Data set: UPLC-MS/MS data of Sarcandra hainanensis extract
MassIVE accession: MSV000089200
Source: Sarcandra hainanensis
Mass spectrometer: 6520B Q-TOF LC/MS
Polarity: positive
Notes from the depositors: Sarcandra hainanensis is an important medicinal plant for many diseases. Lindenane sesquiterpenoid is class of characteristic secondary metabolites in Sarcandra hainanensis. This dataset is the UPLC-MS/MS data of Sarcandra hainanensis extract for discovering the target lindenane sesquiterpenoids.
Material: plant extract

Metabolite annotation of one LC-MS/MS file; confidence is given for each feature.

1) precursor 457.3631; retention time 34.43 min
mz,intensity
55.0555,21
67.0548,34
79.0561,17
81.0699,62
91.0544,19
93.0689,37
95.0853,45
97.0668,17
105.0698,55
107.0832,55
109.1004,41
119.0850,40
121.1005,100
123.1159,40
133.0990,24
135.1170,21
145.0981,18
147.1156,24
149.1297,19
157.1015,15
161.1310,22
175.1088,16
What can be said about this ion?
Main product ions: 121.1005 C9H13+, 119.0850 C9H11+, 109.1004 C8H13+, 105.0698 C8H9+, 95.0853 C7H11+, 81.0699 C6H9+. Composition C30H49O3+; not identified further. Likely class: Prenol lipids. Confidence 1.00.

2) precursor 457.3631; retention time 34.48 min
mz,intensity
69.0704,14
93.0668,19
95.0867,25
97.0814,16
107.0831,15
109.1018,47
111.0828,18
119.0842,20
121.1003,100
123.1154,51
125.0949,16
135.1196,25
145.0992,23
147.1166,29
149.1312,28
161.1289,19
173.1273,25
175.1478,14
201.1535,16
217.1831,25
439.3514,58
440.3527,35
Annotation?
Fragments: 439.3514 C30H47O2+, 123.1154 C9H15+, 121.1003 C9H13+, 109.1018 C8H13+. Composition C30H49O3+; not identified further. Likely class: Prenol lipids. Confidence 0.98.

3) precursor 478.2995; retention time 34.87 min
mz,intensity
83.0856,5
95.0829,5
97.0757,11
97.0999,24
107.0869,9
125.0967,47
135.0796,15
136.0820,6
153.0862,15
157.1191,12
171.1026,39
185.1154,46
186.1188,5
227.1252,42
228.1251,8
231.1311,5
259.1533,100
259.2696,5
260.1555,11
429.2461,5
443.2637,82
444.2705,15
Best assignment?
Fragments: 443.2637 C23H39O8+, 259.1533 C13H23O5+, 227.1252 C12H19O4+, 185.1154 C10H17O3+, 125.0967 C8H13O+, 97.0999 C7H13+. Composition C23H44NO9+; not identified further. Likely class: Glycerolipids. Confidence 1.00.

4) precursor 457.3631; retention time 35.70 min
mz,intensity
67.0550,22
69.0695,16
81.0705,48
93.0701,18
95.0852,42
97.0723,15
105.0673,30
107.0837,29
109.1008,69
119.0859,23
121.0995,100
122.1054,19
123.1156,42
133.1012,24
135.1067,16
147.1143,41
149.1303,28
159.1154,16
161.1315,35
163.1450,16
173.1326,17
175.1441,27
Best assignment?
Assigned ions: 123.1156 C9H15+, 121.0995 C9H13+, 109.1008 C8H13+, 81.0705 C6H9+. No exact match. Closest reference: Protopanaxadiol, CC(C)=CCCC(C)(O)C1CCC2(C)C1C(O)CC1C3(C)CCC(O)C(C)(C)C3CCC12C ([M+H-H2O]+ 443.3884), shifted by +13.9793 (+O -H2). That gives C30H49O3+. Treat the relationship as a lead only.

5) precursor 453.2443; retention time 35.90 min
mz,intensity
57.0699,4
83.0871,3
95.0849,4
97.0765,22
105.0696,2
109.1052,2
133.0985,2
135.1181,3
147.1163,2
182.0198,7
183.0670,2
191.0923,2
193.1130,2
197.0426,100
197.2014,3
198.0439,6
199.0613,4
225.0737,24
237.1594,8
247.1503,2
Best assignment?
Unassigned.

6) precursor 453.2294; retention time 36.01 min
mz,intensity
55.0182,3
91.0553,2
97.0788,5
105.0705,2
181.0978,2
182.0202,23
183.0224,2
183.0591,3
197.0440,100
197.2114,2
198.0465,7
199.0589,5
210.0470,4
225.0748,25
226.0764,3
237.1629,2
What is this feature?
Unassigned.

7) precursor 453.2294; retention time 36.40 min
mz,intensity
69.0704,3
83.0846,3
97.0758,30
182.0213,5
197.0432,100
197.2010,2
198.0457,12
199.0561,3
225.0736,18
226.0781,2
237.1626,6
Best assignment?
Not annotated.

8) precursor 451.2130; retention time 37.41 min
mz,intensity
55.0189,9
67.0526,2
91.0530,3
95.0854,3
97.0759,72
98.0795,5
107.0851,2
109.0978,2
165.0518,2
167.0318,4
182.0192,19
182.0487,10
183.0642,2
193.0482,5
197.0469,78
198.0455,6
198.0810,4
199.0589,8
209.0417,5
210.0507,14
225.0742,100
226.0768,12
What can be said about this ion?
No annotation.
